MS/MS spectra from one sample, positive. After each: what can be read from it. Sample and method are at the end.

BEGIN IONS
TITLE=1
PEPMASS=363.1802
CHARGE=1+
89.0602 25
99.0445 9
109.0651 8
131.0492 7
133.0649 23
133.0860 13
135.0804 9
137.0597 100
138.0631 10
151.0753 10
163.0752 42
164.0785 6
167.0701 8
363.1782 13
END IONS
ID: Ion formula C20H27O6+; adduct and structure open. Retention time: 160 s.
Peaks:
- 363.1782 precursor
- 167.0701 C9H11O3+
- 163.0752 C10H11O2+
- 151.0753 C9H11O2+
- 137.0597 C8H9O2+
- 135.0804 C9H11O+
- 133.0860 C6H13O3+
- 133.0649 C9H9O+
- 131.0492 C9H7O+
- 109.0651 C7H9O+
- 99.0445 C5H7O2+
- 89.0602 C4H9O2+

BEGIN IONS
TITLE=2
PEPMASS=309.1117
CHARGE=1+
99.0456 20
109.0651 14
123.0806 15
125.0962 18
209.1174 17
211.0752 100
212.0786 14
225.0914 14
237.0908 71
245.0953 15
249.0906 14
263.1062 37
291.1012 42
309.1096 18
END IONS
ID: Tentative composition C19H17O4+. Retention time: 168 s.
Peaks:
- 309.1096 precursor
- 291.1012 C19H15O3+
- 263.1062 C18H15O2+
- 249.0906 C17H13O2+
- 237.0908 C16H13O2+
- 225.0914 C15H13O2+
- 211.0752 C14H11O2+
- 109.0651 C7H9O+

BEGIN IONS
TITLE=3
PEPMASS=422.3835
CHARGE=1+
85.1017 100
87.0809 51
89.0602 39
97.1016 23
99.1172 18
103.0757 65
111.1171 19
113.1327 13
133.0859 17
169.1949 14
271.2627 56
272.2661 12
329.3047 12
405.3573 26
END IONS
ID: C23H52NO5+; most likely C23H48O5 as [M+NH4]+. No structure assigned. Class: Organooxygen compounds. Retention time: 352 s.
Possible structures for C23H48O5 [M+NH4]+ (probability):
- CCCCCCCCCCCCOCCOCC(C)OCC(C)OCC(C)O (in silico) (0.17)
- other (0.83)
Peaks:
- 405.3573 C23H49O5+
- 329.3047 C20H41O3+
- 169.1949 C12H25+
- 113.1327 C8H17+
- 111.1171 C8H15+
- 103.0757 C5H11O2+
- 99.1172 C7H15+
- 97.1016 C7H13+
- 87.0809 C5H11O+
- 85.1017 C6H13+

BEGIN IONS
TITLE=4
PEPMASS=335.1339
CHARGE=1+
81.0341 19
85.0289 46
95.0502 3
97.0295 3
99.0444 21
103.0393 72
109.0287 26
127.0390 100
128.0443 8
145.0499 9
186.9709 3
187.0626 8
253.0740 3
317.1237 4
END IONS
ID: C14H23O9+; most likely C14H22O9 as [M+H]+. No structure assigned. Retention time: 74 s.
Peaks:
- 317.1237 C14H21O8+
- 145.0499 C6H9O4+
- 127.0390 C6H7O3+
- 109.0287 C6H5O2+
- 103.0393 C4H7O3+
- 99.0444 C5H7O2+
- 85.0289 C4H5O2+
- 81.0341 C5H5O+

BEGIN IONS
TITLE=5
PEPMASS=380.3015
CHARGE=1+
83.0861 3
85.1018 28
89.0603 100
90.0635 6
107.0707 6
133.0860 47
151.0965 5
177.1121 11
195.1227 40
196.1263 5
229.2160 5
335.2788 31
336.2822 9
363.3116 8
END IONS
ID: C19H42NO6+; most likely C19H38O6 as [M+NH4]+. No structure assigned. Retention time: 331 s.
Possible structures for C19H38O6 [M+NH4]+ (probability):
- CCCCCCCCCCOCCOCCOCCOCCOC=O (in silico) (0.18)
- other (0.82)
Peaks:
- 335.2788 C18H39O5+
- 229.2160 C14H29O2+
- 195.1227 C8H19O5+
- 177.1121 C8H17O4+
- 151.0965 C6H15O4+
- 133.0860 C6H13O3+
- 107.0707 C4H11O3+
- 89.0603 C4H9O2+
- 85.1018 C6H13+

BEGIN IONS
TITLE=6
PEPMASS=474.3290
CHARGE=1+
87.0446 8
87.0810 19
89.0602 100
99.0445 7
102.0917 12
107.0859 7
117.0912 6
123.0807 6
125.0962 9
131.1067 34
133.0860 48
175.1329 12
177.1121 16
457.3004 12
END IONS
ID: C21H48NO10+; most likely C21H44O10 as [M+NH4]+. No structure assigned. Class: Organooxygen compounds. Retention time: 181 s.
Possible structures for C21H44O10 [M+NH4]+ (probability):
- CCCOCCOCCOCCOCCOCCOCCOCCOCCOCCO (0.44)
- CC(C)OCCOCCOCCOCCOCCOCCOCCOCCOCCO (0.14)
- CC(C)C(O)COCCOCCOCCOCCOCCOCCOCCOCCO (0.04)
- other (0.38)
Peaks:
- 457.3004 C21H45O10+
- 177.1121 C8H17O4+
- 175.1329 C9H19O3+
- 133.0860 C6H13O3+
- 131.1067 C7H15O2+
- 125.0962 C8H13O+
- 117.0912 C6H13O2+
- 107.0859 C8H11+
- 99.0445 C5H7O2+
- 89.0602 C4H9O2+
- 87.0810 C5H11O+
- 87.0446 C4H7O2+

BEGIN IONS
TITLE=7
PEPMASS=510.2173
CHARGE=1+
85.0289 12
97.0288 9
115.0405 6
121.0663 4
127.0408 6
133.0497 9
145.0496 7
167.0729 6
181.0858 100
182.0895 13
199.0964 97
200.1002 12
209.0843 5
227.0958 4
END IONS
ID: C21H36NO13+; most likely C21H32O13 as [M+NH4]+. No structure assigned. Retention time: 88 s.
Peaks:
- 199.0964 C10H15O4+
- 181.0858 C10H13O3+
- 145.0496 C6H9O4+
- 133.0497 C5H9O4+
- 97.0288 C5H5O2+
- 85.0289 C4H5O2+

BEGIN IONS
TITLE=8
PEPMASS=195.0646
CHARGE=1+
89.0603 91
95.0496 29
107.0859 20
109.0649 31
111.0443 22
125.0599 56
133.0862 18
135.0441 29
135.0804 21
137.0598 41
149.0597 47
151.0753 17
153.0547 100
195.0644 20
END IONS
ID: C10H11O4+; most likely C10H10O4 as [M+H]+. No structure assigned. Retention time: 51 s.
Possible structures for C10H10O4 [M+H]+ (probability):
- Piperonyl acetate, CC(=O)OCc1ccc2c(c1)OCO2 (0.16)
- [(3S)-6-hydroxy-2,3-dihydro-1-benzofuran-3-yl] acetate, CC(=O)OC1COc2cc(O)ccc21 (0.05)
- 4-hydroxy-7-methoxy-3,4-dihydrochromen-2-one, COc1ccc2c(c1)OC(=O)CC2O (0.03)
- other (0.76)
Peaks:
- 195.0644 precursor
- 153.0547 C8H9O3+
- 151.0753 C9H11O2+
- 149.0597 C9H9O2+
- 137.0598 C8H9O2+
- 135.0441 C8H7O2+
- 125.0599 C7H9O2+
- 111.0443 C6H7O2+
- 109.0649 C7H9O+
- 107.0859 C8H11+
- 95.0496 C6H7O+

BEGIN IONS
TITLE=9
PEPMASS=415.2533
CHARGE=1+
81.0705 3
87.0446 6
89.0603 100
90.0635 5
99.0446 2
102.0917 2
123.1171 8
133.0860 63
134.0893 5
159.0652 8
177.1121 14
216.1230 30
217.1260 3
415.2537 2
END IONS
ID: Ion formula C18H39O10+; adduct and structure open. Class: Organooxygen compounds. Retention time: 130 s.
Peaks:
- 415.2537 precursor
- 177.1121 C8H17O4+
- 159.0652 C7H11O4+
- 133.0860 C6H13O3+
- 123.1171 C9H15+
- 89.0603 C4H9O2+
- 87.0446 C4H7O2+

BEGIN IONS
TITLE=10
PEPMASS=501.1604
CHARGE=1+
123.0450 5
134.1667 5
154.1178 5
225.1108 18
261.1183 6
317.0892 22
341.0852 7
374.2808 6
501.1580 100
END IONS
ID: Not annotated. Retention time: 50 s.

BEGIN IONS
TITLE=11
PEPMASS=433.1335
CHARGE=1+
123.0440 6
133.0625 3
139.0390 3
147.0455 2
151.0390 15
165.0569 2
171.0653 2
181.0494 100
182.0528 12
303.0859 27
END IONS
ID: Ion formula C18H25O12+; adduct and structure open. Retention time: 84 s.
Peaks:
- 303.0859 C16H15O6+
- 181.0494 C9H9O4+
- 151.0390 C8H7O3+
- 123.0440 C7H7O2+

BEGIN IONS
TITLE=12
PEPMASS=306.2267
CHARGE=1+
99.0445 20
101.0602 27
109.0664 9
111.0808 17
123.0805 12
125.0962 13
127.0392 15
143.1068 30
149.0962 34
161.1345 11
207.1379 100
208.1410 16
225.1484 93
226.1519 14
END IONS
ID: Precursor ion composition C15H32NO5+; no structure assigned. Retention time: 92 s.
Peaks:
- 225.1484 C13H21O3+
- 207.1379 C13H19O2+
- 149.0962 C10H13O+
- 143.1068 C8H15O2+
- 127.0392 C6H7O3+
- 125.0962 C8H13O+
- 111.0808 C7H11O+
- 101.0602 C5H9O2+
- 99.0445 C5H7O2+

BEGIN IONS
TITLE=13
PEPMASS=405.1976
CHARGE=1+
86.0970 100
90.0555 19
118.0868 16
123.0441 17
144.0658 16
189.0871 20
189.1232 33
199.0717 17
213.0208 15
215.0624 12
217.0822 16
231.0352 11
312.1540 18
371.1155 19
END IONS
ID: C16H29N4O8+; most likely C16H28N4O8 as [M+H]+. No structure assigned. Class: Polypeptides. Retention time: 45 s.
Possible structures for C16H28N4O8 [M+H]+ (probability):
- CC(C)CC(NC(=O)C(NC(=O)C(N)CC(=O)O)C(C)O)C(=O)NCC(=O)O (in silico) (0.14)
- CCC(C)C(NC(=O)C(NC(=O)C(N)CC(=O)O)C(C)O)C(=O)NCC(=O)O (in silico) (0.04)
- other (0.82)
Peaks:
- 217.0822 C8H13N2O5+
- 199.0717 C8H11N2O4+
- 189.1232 C8H17N2O3+
- 189.0871 C7H13N2O4+
- 144.0658 C6H10NO3+
- 123.0441 C7H7O2+
- 118.0868 C5H12NO2+
- 90.0555 C3H8NO2+
- 86.0970 C5H12N+

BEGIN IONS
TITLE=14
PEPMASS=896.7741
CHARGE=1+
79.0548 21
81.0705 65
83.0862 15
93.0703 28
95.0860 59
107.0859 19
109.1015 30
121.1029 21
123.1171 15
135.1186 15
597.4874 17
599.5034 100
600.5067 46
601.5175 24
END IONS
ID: C57H102NO6+; most likely C57H98O6 as [M+NH4]+. No structure assigned. Retention time: 399 s.
Peaks:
- 601.5175 C39H69O4+
- 599.5034 C39H67O4+
- 597.4874 C39H65O4+
- 123.1171 C9H15+
- 109.1015 C8H13+
- 107.0859 C8H11+
- 95.0860 C7H11+
- 93.0703 C7H9+
- 83.0862 C6H11+
- 81.0705 C6H9+
- 79.0548 C6H7+

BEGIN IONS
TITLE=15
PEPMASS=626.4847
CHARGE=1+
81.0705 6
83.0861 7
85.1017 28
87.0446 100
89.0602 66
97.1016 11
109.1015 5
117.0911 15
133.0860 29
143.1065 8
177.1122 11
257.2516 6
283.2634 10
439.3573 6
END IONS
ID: C32H68NO10+; most likely C32H64O10 as [M+NH4]+. No structure assigned. Retention time: 353 s.
Possible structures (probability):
- C=COCCOCCOCCOCCOCCOCCOCCOCCOCCOCCCCCCCCCCCC as [M+NH4]+ (0.16)
- CCCCCCCCCCCCOCCOCCOCCOCCOCCOCCOCCOCCOCCOCCN as [M+H]+ (0.07)
- CCCCCCCCCCCCOCCOCCOCCOCCOCCOCCOCCOCC1COC(C)(C)O1 as [M+NH4]+ (in silico) (0.03)
- other (0.74)
Peaks:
- 283.2634 C18H35O2+
- 177.1122 C8H17O4+
- 143.1065 C8H15O2+
- 133.0860 C6H13O3+
- 117.0911 C6H13O2+
- 109.1015 C8H13+
- 97.1016 C7H13+
- 89.0602 C4H9O2+
- 87.0446 C4H7O2+
- 85.1017 C6H13+
- 83.0861 C6H11+
- 81.0705 C6H9+

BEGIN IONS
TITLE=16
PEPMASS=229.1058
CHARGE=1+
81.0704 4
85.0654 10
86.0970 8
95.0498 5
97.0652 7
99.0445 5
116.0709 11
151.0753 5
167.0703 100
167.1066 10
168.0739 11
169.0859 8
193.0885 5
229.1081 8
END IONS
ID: C11H17O5+; most likely C11H16O5 as [M+H]+. No structure assigned. Retention time: 50 s.
Peaks:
- 229.1081 precursor
- 169.0859 C9H13O3+
- 167.1066 C10H15O2+
- 167.0703 C9H11O3+
- 151.0753 C9H11O2+
- 99.0445 C5H7O2+
- 97.0652 C6H9O+
- 95.0498 C6H7O+
- 85.0654 C5H9O+
- 81.0704 C6H9+

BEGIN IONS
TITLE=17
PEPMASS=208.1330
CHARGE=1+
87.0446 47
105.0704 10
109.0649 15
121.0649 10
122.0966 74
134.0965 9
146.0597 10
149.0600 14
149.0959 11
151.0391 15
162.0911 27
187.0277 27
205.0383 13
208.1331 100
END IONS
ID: Ion formula C12H18NO2+; adduct and structure open. Retention time: 52 s.
Peaks:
- 208.1331 precursor
- 162.0911 C10H12NO+
- 149.0959 C10H13O+
- 149.0600 C9H9O2+
- 146.0597 C9H8NO+
- 134.0965 C9H12N+
- 122.0966 C8H12N+
- 121.0649 C8H9O+
- 109.0649 C7H9O+
- 105.0704 C8H9+
- 87.0446 C4H7O2+

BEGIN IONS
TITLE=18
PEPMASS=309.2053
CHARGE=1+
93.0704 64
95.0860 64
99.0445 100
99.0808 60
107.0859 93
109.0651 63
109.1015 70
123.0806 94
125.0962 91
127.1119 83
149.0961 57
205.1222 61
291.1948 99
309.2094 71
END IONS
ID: Not annotated. Retention time: 228 s.

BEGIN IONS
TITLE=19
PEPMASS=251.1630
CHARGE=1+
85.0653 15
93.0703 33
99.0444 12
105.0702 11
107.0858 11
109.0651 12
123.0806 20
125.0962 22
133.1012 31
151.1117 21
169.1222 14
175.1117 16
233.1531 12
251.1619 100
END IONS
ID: No annotation. Retention time: 215 s.

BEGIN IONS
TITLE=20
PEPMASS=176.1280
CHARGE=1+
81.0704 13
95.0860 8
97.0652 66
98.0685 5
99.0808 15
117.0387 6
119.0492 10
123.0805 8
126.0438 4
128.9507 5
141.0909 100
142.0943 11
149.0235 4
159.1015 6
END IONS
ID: C8H18NO3+; most likely C8H14O3 as [M+NH4]+. No structure assigned. Retention time: 73 s.
Possible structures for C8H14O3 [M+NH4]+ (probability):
- 5-ethyl-5-[(1R)-1-hydroxyethyl]oxolan-2-one, CCC1(C(C)O)CCC(=O)O1 (0.05)
- 4-ethyl-5-oxohexanoic acid, CCC(CCC(=O)O)C(C)=O (0.05)
- 6-(1-hydroxyethyl)-5-methyloxan-2-one, CC(O)C1OC(=O)CCC1C (0.04)
- other (0.86)
Peaks:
- 159.1015 C8H15O3+
- 141.0909 C8H13O2+
- 99.0808 C6H11O+
- 97.0652 C6H9O+
- 95.0860 C7H11+
- 81.0704 C6H9+

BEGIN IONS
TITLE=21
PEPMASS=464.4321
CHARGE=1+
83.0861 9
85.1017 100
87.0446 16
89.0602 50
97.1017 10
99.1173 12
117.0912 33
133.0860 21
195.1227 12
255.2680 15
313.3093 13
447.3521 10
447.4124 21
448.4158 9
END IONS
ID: C26H58NO5+; most likely C26H54O5 as [M+NH4]+. No structure assigned. Class: Organooxygen compounds. Retention time: 380 s.
Possible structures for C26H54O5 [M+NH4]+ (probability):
- CCCCCCCCCCCCCCOCC(C)OCC(C)OCC(C)OCC(C)O (in silico) (0.19)
- other (0.81)
Peaks:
- 255.2680 C17H35O+
- 195.1227 C8H19O5+
- 117.0912 C6H13O2+
- 99.1173 C7H15+
- 97.1017 C7H13+
- 87.0446 C4H7O2+
- 85.1017 C6H13+
- 83.0861 C6H11+

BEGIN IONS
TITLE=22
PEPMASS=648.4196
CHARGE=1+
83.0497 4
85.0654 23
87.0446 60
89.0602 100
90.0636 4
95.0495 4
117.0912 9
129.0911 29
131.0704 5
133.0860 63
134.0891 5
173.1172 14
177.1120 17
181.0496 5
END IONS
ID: C29H62NO14+; most likely C29H58O14 as [M+NH4]+. No structure assigned. Class: Organooxygen compounds. Retention time: 187 s.
Possible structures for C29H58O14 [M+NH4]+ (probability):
- C=CCOCCOCCOCCOCCOCCOCCOCCOCCOCCOCCOCCOCCOCCO (0.50)
- C=C(C)OCCOCCOCCOCCOCCOCCOCCOCCOCCOCCOCCOCCOCCO (in silico) (0.03)
- other (0.47)
Peaks:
- 181.0496 C9H9O4+
- 177.1120 C8H17O4+
- 173.1172 C9H17O3+
- 133.0860 C6H13O3+
- 131.0704 C6H11O3+
- 129.0911 C7H13O2+
- 117.0912 C6H13O2+
- 95.0495 C6H7O+
- 89.0602 C4H9O2+
- 87.0446 C4H7O2+
- 85.0654 C5H9O+

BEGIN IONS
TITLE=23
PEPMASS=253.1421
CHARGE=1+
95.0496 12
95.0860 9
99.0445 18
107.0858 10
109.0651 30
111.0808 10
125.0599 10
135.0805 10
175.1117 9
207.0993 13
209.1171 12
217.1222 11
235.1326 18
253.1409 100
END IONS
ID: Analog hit: artemisinin | CC1CCC2C(C)C(=O)OC3OC4(C)CCC1C32OO4 | [M+H-H2O]+ | delta -12.0000 | -C. Ion formula C14H21O4+. The link is tentative. Retention time: 160 s.
Peaks:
- 253.1409 precursor
- 235.1326 C14H19O3+
- 217.1222 C14H17O2+
- 175.1117 C12H15O+
- 135.0805 C9H11O+
- 111.0808 C7H11O+
- 109.0651 C7H9O+
- 107.0858 C8H11+
- 95.0860 C7H11+
- 95.0496 C6H7O+

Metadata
Listed for the study as a whole: Homo sapiens, environmental samples
MS platform: Orbitrap (Q-Exactive)
Study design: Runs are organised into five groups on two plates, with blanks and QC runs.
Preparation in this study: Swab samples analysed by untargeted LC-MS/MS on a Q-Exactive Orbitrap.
Run details: material: swab
